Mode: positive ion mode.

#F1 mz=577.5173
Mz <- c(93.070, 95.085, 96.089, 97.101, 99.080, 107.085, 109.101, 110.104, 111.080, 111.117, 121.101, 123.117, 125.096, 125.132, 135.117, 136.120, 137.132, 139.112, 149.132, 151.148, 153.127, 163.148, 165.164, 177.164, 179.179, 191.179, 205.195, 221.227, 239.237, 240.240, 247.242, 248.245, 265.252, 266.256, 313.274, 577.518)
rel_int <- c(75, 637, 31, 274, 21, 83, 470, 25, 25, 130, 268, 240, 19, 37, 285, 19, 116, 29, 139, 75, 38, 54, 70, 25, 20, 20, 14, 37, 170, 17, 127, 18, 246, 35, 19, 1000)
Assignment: The ion is C37H69O4+. Eluted at 1682 s.
Fragment ions: 93.070 C7H9+; 95.085 C7H11+; 97.101 C7H13+; 107.085 C8H11+; 109.101 C8H13+; 111.117 C8H15+; 121.101 C9H13+; 123.117 C9H15+; 125.132 C9H17+; 135.117 C10H15+; 137.132 C10H17+; 139.112 C9H15O+; 149.132 C11H17+; 151.148 C11H19+; 153.127 C10H17O+; 163.148 C12H19+; 165.164 C12H21+; 221.227 C16H29+; 239.237 C16H31O+; 247.242 C18H31+; 265.252 C18H33O+; 577.518 C37H69O4+ precursor

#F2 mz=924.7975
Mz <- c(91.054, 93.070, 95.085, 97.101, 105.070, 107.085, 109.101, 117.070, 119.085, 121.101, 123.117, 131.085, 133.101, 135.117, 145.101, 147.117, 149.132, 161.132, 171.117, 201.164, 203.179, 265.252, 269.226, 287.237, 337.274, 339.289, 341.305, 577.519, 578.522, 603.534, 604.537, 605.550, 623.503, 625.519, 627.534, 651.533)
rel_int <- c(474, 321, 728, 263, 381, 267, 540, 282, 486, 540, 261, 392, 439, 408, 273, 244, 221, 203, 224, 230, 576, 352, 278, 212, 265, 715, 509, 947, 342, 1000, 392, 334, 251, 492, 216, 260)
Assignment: Level 3: TG 56:6 | C59H102O6 | [M+NH4]+. Eluted at 1657 s.
Fragment ions: 91.054 C7H7+; 93.070 C7H9+; 95.085 C7H11+; 97.101 C7H13+; 105.070 C8H9+; 107.085 C8H11+; 109.101 C8H13+; 117.070 C9H9+; 119.085 C9H11+; 121.101 C9H13+; 123.117 C9H15+; 131.085 C10H11+; 133.101 C10H13+; 135.117 C10H15+; 145.101 C11H13+; 147.117 C11H15+; 149.132 C11H17+; 161.132 C12H17+; 171.117 C13H15+; 201.164 C15H21+; 203.179 C15H23+; 265.252 C18H33O+; 269.226 C20H29+; 287.237 C20H31O+; 337.274 C21H37O3+; 339.289 C21H39O3+; 341.305 C21H41O3+; 577.519 C37H69O4+; 603.534 C39H71O4+; 605.550 C39H73O4+; 623.503 C41H67O4+; 625.519 C41H69O4+; 627.534 C41H71O4+; 651.533 C43H71O4+

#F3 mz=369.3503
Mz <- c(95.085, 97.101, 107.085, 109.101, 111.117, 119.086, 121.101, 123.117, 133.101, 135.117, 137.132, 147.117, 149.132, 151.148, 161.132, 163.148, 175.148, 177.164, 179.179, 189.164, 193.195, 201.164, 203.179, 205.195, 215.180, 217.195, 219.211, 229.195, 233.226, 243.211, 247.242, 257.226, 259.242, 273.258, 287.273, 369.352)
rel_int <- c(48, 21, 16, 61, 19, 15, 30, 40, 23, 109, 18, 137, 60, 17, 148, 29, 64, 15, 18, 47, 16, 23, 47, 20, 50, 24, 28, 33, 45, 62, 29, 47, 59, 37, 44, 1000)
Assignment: The ion is C27H45+. Eluted at 1686 s.
Fragment ions: 95.085 C7H11+; 97.101 C7H13+; 107.085 C8H11+; 109.101 C8H13+; 111.117 C8H15+; 119.086 C9H11+; 121.101 C9H13+; 123.117 C9H15+; 133.101 C10H13+; 135.117 C10H15+; 137.132 C10H17+; 147.117 C11H15+; 149.132 C11H17+; 151.148 C11H19+; 161.132 C12H17+; 163.148 C12H19+; 175.148 C13H19+; 177.164 C13H21+; 179.179 C13H23+; 189.164 C14H21+; 193.195 C14H25+; 201.164 C15H21+; 203.179 C15H23+; 205.195 C15H25+; 215.180 C16H23+; 217.195 C16H25+; 219.211 C16H27+; 229.195 C17H25+; 233.226 C17H29+; 243.211 C18H27+; 247.242 C18H31+; 257.226 C19H29+; 259.242 C19H31+; 273.258 C20H33+ (loss of C7H12); 287.273 C21H35+ (loss of C6H10); 369.352 C27H45+ precursor

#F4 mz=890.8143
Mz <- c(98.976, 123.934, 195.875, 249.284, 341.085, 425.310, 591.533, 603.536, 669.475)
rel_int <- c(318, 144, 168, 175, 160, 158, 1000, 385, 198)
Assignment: Lipid: TG 53:2 (C56H104O6, [M+NH4]+). Eluted at 1692 s.
Fragment ions: 591.533 C38H71O4+; 603.536 C39H71O4+

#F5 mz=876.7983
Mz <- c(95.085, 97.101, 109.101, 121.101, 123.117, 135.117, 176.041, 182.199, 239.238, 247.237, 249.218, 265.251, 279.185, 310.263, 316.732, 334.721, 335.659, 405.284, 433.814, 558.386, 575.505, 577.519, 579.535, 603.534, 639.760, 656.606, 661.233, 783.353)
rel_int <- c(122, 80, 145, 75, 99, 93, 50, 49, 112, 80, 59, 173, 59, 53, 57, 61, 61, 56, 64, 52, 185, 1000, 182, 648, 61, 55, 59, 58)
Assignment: Level 3: TG 52:2 | C55H102O6 | [M+NH4]+. Only the total of carbons and double bonds is known. Eluted at 1687 s.
Fragment ions: 95.085 C7H11+; 97.101 C7H13+; 109.101 C8H13+; 121.101 C9H13+; 123.117 C9H15+; 135.117 C10H15+; 575.505 C37H67O4+; 577.519 C37H69O4+; 579.535 C37H71O4+; 603.534 C39H71O4+

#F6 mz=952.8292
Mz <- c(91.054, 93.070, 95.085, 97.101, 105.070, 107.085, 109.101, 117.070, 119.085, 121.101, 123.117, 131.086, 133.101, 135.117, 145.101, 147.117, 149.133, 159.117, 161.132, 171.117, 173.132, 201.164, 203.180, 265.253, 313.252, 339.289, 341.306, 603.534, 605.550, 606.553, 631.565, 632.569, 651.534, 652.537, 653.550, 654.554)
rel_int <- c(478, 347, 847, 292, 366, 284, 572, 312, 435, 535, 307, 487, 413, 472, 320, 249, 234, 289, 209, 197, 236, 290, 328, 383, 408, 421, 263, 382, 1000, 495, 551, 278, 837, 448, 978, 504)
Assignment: [M+NH4]+ of TG 58:6, C61H106O6 (rule-based lipid annotation). Eluted at 1674 s.
Fragment ions: 91.054 C7H7+; 93.070 C7H9+; 95.085 C7H11+; 97.101 C7H13+; 105.070 C8H9+; 107.085 C8H11+; 109.101 C8H13+; 117.070 C9H9+; 119.085 C9H11+; 121.101 C9H13+; 123.117 C9H15+; 131.086 C10H11+; 133.101 C10H13+; 135.117 C10H15+; 145.101 C11H13+; 147.117 C11H15+; 149.133 C11H17+; 159.117 C12H15+; 161.132 C12H17+; 171.117 C13H15+; 173.132 C13H17+; 201.164 C15H21+; 203.180 C15H23+; 265.253 C18H33O+; 313.252 C22H33O+; 339.289 C21H39O3+; 341.306 C21H41O3+; 603.534 C39H71O4+; 605.550 C39H73O4+; 631.565 C41H75O4+; 651.534 C43H71O4+; 653.550 C43H73O4+

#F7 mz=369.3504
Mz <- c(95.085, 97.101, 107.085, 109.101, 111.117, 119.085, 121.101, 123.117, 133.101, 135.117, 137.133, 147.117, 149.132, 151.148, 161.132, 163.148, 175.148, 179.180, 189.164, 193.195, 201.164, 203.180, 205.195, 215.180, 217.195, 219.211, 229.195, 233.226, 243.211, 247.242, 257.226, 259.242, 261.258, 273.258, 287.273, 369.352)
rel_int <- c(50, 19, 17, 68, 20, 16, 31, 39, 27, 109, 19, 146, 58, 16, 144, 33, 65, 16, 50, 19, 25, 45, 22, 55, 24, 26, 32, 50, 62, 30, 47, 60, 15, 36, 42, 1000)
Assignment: The ion is C27H45+. Class: Steroids and steroid derivatives. Eluted at 1648 s.
Fragment ions: 95.085 C7H11+; 97.101 C7H13+; 107.085 C8H11+; 109.101 C8H13+; 111.117 C8H15+; 119.085 C9H11+; 121.101 C9H13+; 123.117 C9H15+; 133.101 C10H13+; 135.117 C10H15+; 137.133 C10H17+; 147.117 C11H15+; 149.132 C11H17+; 151.148 C11H19+; 161.132 C12H17+; 163.148 C12H19+; 175.148 C13H19+; 179.180 C13H23+; 189.164 C14H21+; 193.195 C14H25+; 201.164 C15H21+; 203.180 C15H23+; 205.195 C15H25+; 215.180 C16H23+; 217.195 C16H25+; 219.211 C16H27+; 229.195 C17H25+; 233.226 C17H29+; 243.211 C18H27+; 247.242 C18H31+; 257.226 C19H29+; 259.242 C19H31+; 261.258 C19H33+; 273.258 C20H33+ (loss of C7H12); 287.273 C21H35+ (loss of C6H10); 369.352 C27H45+ precursor

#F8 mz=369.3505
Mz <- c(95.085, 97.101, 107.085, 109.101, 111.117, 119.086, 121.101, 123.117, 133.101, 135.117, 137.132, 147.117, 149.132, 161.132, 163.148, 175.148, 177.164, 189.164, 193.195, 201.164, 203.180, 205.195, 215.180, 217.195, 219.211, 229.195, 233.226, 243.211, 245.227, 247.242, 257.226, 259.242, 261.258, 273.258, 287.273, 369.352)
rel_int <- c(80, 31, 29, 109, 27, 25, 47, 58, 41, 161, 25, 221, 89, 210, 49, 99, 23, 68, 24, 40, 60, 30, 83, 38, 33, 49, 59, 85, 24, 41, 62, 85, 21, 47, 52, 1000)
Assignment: The ion is C27H45+. Eluted at 1659 s.
Fragment ions: 95.085 C7H11+; 97.101 C7H13+; 107.085 C8H11+; 109.101 C8H13+; 111.117 C8H15+; 119.086 C9H11+; 121.101 C9H13+; 123.117 C9H15+; 133.101 C10H13+; 135.117 C10H15+; 137.132 C10H17+; 147.117 C11H15+; 149.132 C11H17+; 161.132 C12H17+; 163.148 C12H19+; 175.148 C13H19+; 177.164 C13H21+; 189.164 C14H21+; 193.195 C14H25+; 201.164 C15H21+; 203.180 C15H23+; 205.195 C15H25+; 215.180 C16H23+; 217.195 C16H25+; 219.211 C16H27+; 229.195 C17H25+; 233.226 C17H29+; 243.211 C18H27+; 245.227 C18H29+; 247.242 C18H31+; 257.226 C19H29+; 259.242 C19H31+; 261.258 C19H33+; 273.258 C20H33+ (loss of C7H12); 287.273 C21H35+ (loss of C6H10); 369.352 C27H45+ precursor

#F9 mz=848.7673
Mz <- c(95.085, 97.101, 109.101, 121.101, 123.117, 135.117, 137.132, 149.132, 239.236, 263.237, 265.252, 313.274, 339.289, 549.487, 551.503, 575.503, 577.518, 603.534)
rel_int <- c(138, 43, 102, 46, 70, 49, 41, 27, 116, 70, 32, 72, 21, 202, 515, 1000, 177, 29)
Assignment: triacylglycerol; TG 50:2; C53H98O6; [M+NH4]+. Eluted at 1659 s.
Fragment ions: 95.085 C7H11+; 97.101 C7H13+; 109.101 C8H13+; 121.101 C9H13+; 123.117 C9H15+; 135.117 C10H15+; 137.132 C10H17+; 239.236 C16H31O+; 263.237 C18H31O+; 313.274 C19H37O3+; 549.487 C35H65O4+; 551.503 C35H67O4+; 575.503 C37H67O4+; 577.518 C37H69O4+

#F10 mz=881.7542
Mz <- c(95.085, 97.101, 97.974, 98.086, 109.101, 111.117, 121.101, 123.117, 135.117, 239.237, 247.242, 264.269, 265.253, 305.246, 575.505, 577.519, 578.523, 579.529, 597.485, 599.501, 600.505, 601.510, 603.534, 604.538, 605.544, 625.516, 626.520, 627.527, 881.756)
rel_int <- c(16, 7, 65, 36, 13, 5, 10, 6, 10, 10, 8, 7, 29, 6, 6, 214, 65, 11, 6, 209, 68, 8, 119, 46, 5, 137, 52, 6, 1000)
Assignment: Ion C55H102NaO6+, likely [M+Na]+ of C55H102O6; structure open. Eluted at 1680 s.
Fragment ions: 95.085 C7H11+; 109.101 C8H13+; 121.101 C9H13+; 135.117 C10H15+; 239.237 C16H31O+; 265.253 C18H33O+; 625.516 C39H70NaO4+; 881.756 C55H102NaO6+ precursor

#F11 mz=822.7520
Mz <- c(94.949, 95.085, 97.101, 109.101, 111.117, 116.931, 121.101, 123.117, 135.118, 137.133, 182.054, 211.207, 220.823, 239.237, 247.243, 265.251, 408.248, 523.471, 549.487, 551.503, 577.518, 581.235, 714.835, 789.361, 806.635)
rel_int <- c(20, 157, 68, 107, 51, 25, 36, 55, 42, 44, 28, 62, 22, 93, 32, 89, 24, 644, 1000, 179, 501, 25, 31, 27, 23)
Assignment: [M+NH4]+ of TG 48:1, C51H96O6 (rule-based lipid annotation). Eluted at 1650 s.
Fragment ions: 95.085 C7H11+; 97.101 C7H13+; 109.101 C8H13+; 111.117 C8H15+; 123.117 C9H15+; 135.118 C10H15+; 137.133 C10H17+; 239.237 C16H31O+; 523.471 C33H63O4+; 549.487 C35H65O4+; 551.503 C35H67O4+; 577.518 C37H69O4+

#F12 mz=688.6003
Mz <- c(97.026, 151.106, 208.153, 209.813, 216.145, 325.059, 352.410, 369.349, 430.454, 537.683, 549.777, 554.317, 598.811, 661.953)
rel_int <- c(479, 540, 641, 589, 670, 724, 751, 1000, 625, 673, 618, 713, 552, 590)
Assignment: Level 3: CE 20:5 | C47H74O2 | [M+NH4]+. Eluted at 1649 s.

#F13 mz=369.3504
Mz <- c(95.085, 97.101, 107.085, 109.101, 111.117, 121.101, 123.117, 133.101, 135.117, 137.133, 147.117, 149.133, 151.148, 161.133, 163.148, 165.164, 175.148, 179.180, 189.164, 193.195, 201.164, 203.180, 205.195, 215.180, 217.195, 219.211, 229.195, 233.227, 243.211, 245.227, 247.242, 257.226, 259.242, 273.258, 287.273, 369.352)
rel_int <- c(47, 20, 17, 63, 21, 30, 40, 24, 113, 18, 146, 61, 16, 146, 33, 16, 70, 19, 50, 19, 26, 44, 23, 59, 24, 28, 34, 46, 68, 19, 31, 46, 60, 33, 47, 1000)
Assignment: The ion is C27H45+. Eluted at 1676 s.
Fragment ions: 95.085 C7H11+; 97.101 C7H13+; 107.085 C8H11+; 109.101 C8H13+; 111.117 C8H15+; 121.101 C9H13+; 123.117 C9H15+; 133.101 C10H13+; 135.117 C10H15+; 137.133 C10H17+; 147.117 C11H15+; 149.133 C11H17+; 151.148 C11H19+; 161.133 C12H17+; 163.148 C12H19+; 165.164 C12H21+; 175.148 C13H19+; 179.180 C13H23+; 189.164 C14H21+; 193.195 C14H25+; 201.164 C15H21+; 203.180 C15H23+; 205.195 C15H25+; 215.180 C16H23+; 217.195 C16H25+; 219.211 C16H27+; 229.195 C17H25+; 233.227 C17H29+; 243.211 C18H27+; 245.227 C18H29+; 247.242 C18H31+; 257.226 C19H29+; 259.242 C19H31+; 273.258 C20H33+ (loss of C7H12); 287.273 C21H35+ (loss of C6H10); 369.352 C27H45+ precursor

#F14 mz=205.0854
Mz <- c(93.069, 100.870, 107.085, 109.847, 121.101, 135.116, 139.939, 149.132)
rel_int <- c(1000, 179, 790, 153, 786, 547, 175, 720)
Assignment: The ion is C12H13O3+. Eluted at 1683 s.
Fragment ions: 93.069 C7H9+; 107.085 C8H11+ (loss of C4H2O3); 121.101 C9H13+ (loss of C3O3)

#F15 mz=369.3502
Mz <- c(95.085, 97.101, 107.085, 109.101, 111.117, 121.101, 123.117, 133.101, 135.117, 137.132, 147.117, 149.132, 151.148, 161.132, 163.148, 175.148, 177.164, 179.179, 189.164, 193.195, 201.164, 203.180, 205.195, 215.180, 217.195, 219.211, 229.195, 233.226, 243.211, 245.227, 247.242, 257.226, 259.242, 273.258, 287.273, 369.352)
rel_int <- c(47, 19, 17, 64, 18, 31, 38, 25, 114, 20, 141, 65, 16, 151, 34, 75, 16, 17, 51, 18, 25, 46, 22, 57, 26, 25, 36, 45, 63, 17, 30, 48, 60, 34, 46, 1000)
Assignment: The ion is C27H45+. Class: Steroids and steroid derivatives. Eluted at 1667 s.
Fragment ions: 95.085 C7H11+; 97.101 C7H13+; 107.085 C8H11+; 109.101 C8H13+; 111.117 C8H15+; 121.101 C9H13+; 123.117 C9H15+; 133.101 C10H13+; 135.117 C10H15+; 137.132 C10H17+; 147.117 C11H15+; 149.132 C11H17+; 151.148 C11H19+; 161.132 C12H17+; 163.148 C12H19+; 175.148 C13H19+; 177.164 C13H21+; 179.179 C13H23+; 189.164 C14H21+; 193.195 C14H25+; 201.164 C15H21+; 203.180 C15H23+; 205.195 C15H25+; 215.180 C16H23+; 217.195 C16H25+; 219.211 C16H27+; 229.195 C17H25+; 233.226 C17H29+; 243.211 C18H27+; 245.227 C18H29+; 247.242 C18H31+; 257.226 C19H29+; 259.242 C19H31+; 273.258 C20H33+ (loss of C7H12); 287.273 C21H35+ (loss of C6H10); 369.352 C27H45+ precursor

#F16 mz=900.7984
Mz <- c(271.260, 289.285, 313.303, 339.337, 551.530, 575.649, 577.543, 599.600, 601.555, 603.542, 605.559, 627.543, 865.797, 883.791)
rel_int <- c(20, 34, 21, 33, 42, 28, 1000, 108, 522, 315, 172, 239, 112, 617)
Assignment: The ion is C57H106NO6+. Eluted at 1669 s.
Fragment ions: 599.600 C41H77NO+•; 601.555 C40H73O3+

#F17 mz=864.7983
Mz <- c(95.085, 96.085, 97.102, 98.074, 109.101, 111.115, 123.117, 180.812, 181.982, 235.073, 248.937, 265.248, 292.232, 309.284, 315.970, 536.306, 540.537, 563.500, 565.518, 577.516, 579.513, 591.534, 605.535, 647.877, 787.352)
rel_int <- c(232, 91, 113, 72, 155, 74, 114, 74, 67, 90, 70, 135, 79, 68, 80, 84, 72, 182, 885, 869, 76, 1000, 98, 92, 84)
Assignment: Level 3: TG 51:1 | C54H102O6 | [M+NH4]+. Eluted at 1694 s.
Fragment ions: 95.085 C7H11+; 97.102 C7H13+; 109.101 C8H13+; 123.117 C9H15+; 540.537 C34H70NO3+; 565.518 C36H69O4+; 577.516 C37H69O4+; 591.534 C38H71O4+

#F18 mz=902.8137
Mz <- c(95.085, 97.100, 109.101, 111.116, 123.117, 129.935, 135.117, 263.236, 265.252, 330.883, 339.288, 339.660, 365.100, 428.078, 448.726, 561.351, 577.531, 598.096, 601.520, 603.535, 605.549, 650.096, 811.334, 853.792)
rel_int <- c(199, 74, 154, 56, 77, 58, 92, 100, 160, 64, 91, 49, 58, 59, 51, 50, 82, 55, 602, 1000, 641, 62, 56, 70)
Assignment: Level 3: TG 54:3 | C57H104O6 | [M+NH4]+. Only the total of carbons and double bonds is known. Eluted at 1688 s.
Fragment ions: 95.085 C7H11+; 109.101 C8H13+; 111.116 C8H15+; 123.117 C9H15+; 135.117 C10H15+; 263.236 C18H31O+; 265.252 C18H33O+; 339.288 C21H39O3+; 601.520 C39H69O4+; 603.535 C39H71O4+; 605.549 C39H73O4+

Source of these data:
Species: Homo sapiens
Extract: modified Folch chloroform/methanol
Material: plasma
Method: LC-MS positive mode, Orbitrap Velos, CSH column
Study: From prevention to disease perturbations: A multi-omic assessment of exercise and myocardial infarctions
